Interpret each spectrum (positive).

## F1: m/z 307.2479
{"mz": [57.070, 59.050, 95.086, 97.101, 107.086, 115.112, 121.101, 173.154, 289.180, 291.195], "RelativeIntensity": [11, 100, 6, 5, 6, 6, 5, 5, 7, 9], "assignment": ["C4H9+", "C3H7O+", "C7H11+", "C7H13+", "C8H11+", "C7H15O+", "C9H13+", "C10H21O2+", "", ""]}
Interpretation: Likely formula C16H34O5 ([M+H]+, ion C16H35O5+). Estimated probability 0.99. RT 271 s.
Possible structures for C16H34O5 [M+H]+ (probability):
  CCCCOCC(C)OCC(C)OCC(C)OCC(C)O (0.42)
  2-[2-[2-(2-butoxypropoxy)propoxy]propoxy]propan-1-ol, CCCCOC(C)COC(C)COC(C)COC(C)CO (0.13)
  3-[3-[3-(3-butoxypropoxy)propoxy]propoxy]propan-1-ol, CCCCOCCCOCCCOCCCOCCCO (0.09)
  2-[2-[2-(2-butan-2-yloxypropoxy)propoxy]propoxy]propan-1-ol, CCC(C)OC(C)COC(C)COC(C)COC(C)CO (0.04)
  CC(O)COC(C)COC(C)COC(C)COC(C)(C)C (0.04)
  none of these (0.28)

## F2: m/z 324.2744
{"mz": [57.070, 59.050, 93.070, 115.112, 117.091, 123.081, 125.097, 173.154, 289.181, 307.249], "RelativeIntensity": [11, 100, 5, 10, 5, 6, 5, 19, 8, 6], "assignment": ["C4H9+", "C3H7O+", "C7H9+", "C7H15O+", "C6H13O2+", "C8H11O+", "C8H13O+", "C10H21O2+", "", "C16H35O5+ loss of NH3"]}
Interpretation: Likely formula C16H34O5 ([M+NH4]+, ion C16H38NO5+). Estimated probability 0.95. RT 272 s.
Possible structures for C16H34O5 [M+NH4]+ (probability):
  3-[3-[3-(3-butoxypropoxy)propoxy]propoxy]propan-1-ol, CCCCOCCCOCCCOCCCOCCCO (0.30)
  CCCCOCC(C)OCC(C)OCC(C)OCC(C)O (0.20)
  2-[2-[2-(2-butoxypropoxy)propoxy]propoxy]propan-1-ol, CCCCOC(C)COC(C)COC(C)COC(C)CO (0.03)
  none of these (0.47)

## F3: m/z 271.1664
{"mz": [97.065, 123.081, 124.087, 135.003, 148.087, 189.114, 230.140, 231.124, 254.140, 271.166], "RelativeIntensity": [8, 12, 42, 14, 14, 26, 41, 15, 9, 100], "assignment": ["", "", "C6H10N3+", "", "C8H10N3+", "C10H13N4+ loss of C4H6N2", "C12H16N5+ loss of C2H3N", "", "C14H16N5+ loss of NH3", "C14H19N6+ precursor"]}
Interpretation: The ion is C14H19N6+. Another ion of the same compound would help confirm this. Estimated probability 0.95. RT 497 s.

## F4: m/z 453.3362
{"mz": [59.050, 69.070, 81.070, 89.060, 95.086, 109.101, 119.086, 121.101, 123.117, 133.101], "RelativeIntensity": [57, 56, 42, 35, 42, 85, 38, 41, 100, 39], "assignment": ["C3H7O+", "C5H9+", "C6H9+", "", "C7H11+", "C8H13+", "C9H11+", "C9H13+", "C9H15+", "C10H13+"]}
Interpretation: The ion is C30H45O3+. Estimated probability 1.00. RT 341 s.

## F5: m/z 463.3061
{"mz": [95.086, 99.044, 145.102, 251.103, 253.195, 254.200, 271.206, 272.209, 289.216, 463.306], "RelativeIntensity": [8, 10, 9, 15, 53, 12, 100, 26, 39, 11], "assignment": ["C7H11+", "C5H7O2+", "C11H13+", "", "C19H25+", "", "C19H27O+", "", "C19H29O2+", "C27H43O6+ precursor"]}
Interpretation: The ion is C27H43O6+. Class: Steroids and steroid derivatives. Estimated probability 0.99. RT 295 s.

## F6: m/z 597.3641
{"mz": [180.102, 181.105, 305.186], "RelativeIntensity": [100, 11, 11], "assignment": ["C10H14NO2+", "", "C17H25N2O3+"]}
Interpretation: The ion is C33H49N4O6+. Class: Tetrapyrroles and derivatives. Estimated probability 0.97. RT 269 s.

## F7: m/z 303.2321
{"mz": [81.070, 90.977, 91.888, 95.086, 105.070, 107.086, 113.060, 121.101, 161.133, 303.232], "RelativeIntensity": [14, 95, 10, 15, 8, 8, 100, 12, 12, 22], "assignment": ["C6H9+", "", "", "C7H11+", "C8H9+", "C8H11+", "C6H9O2+", "C9H13+", "C12H17+", "C20H31O2+ precursor"]}
Interpretation: The ion is C20H31O2+. Estimated probability 1.00. RT 327 s.

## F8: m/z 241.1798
{"mz": [71.086, 81.070, 95.086, 99.081, 107.086, 109.101, 113.060, 121.101, 125.096, 223.169], "RelativeIntensity": [11, 10, 20, 11, 22, 10, 100, 9, 18, 14], "assignment": ["C5H11+", "C6H9+", "C7H11+", "C6H11O+", "C8H11+", "C8H13+", "C6H9O2+", "C9H13+", "C8H13O+", "C14H23O2+ loss of H2O"]}
Interpretation: The ion is C14H25O3+. Estimated probability 0.99. RT 256 s.

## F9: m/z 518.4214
{"mz": [69.070, 81.070, 95.086, 107.086, 109.101, 121.101, 123.117, 135.117, 369.279, 455.352], "RelativeIntensity": [47, 31, 49, 29, 100, 39, 54, 47, 31, 55], "assignment": ["C5H9+", "C6H9+", "C7H11+", "C8H11+", "C8H13+", "C9H13+", "C9H15+", "C10H15+", "", "C30H47O3+ loss of C2H9NO"]}
Interpretation: Likely formula C32H52O4 ([M+NH4]+, ion C32H56NO4+). Estimated probability 0.97. RT 322 s.

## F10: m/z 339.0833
{"mz": [126.038, 158.063, 160.043, 161.047, 180.048, 186.059, 187.063, 190.032, 191.036, 339.083], "RelativeIntensity": [4, 8, 72, 5, 8, 100, 9, 78, 9, 52], "assignment": ["C6H8NS+", "C7H12NOS+", "C6H10NO2S+", "", "C9H10NOS+", "C8H12NO2S+", "", "C10H8NOS+", "", "C15H19N2O3S2+ precursor"]}
Interpretation: Tentative: Pyochelin Methyl Ester (C15H18N2O3S2, [M+H]+), COC(=O)C1CSC(C2CSC(c3ccccc3O)=N2)N1C, or a close isomer. RT 311 s.

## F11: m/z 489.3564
{"mz": [69.070, 81.070, 95.086, 107.086, 109.101, 119.086, 121.101, 123.117, 133.101, 135.117], "RelativeIntensity": [43, 67, 57, 40, 100, 45, 60, 45, 47, 36], "assignment": ["C5H9+", "C6H9+", "C7H11+", "C8H11+", "C8H13+", "C9H11+", "C9H13+", "C9H15+", "C10H13+", "C10H15+"]}
Interpretation: The ion is C30H49O5+. Class: Prenol lipids. Estimated probability 1.00. RT 280 s.

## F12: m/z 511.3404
{"mz": [81.070, 95.086, 99.081, 107.086, 145.102, 149.096, 163.112, 221.153, 447.241, 511.340], "RelativeIntensity": [17, 18, 10, 12, 10, 12, 12, 11, 13, 100], "assignment": ["C6H9+", "C7H11+", "C6H11O+", "C8H11+", "C11H13+", "C10H13O+", "C11H15O+", "C14H21O2+", "", "C30H48NaO5+ precursor"]}
Interpretation: The ion is C30H48NaO5+. Another ion of the same compound would help confirm this. Estimated probability 0.91. RT 281 s.
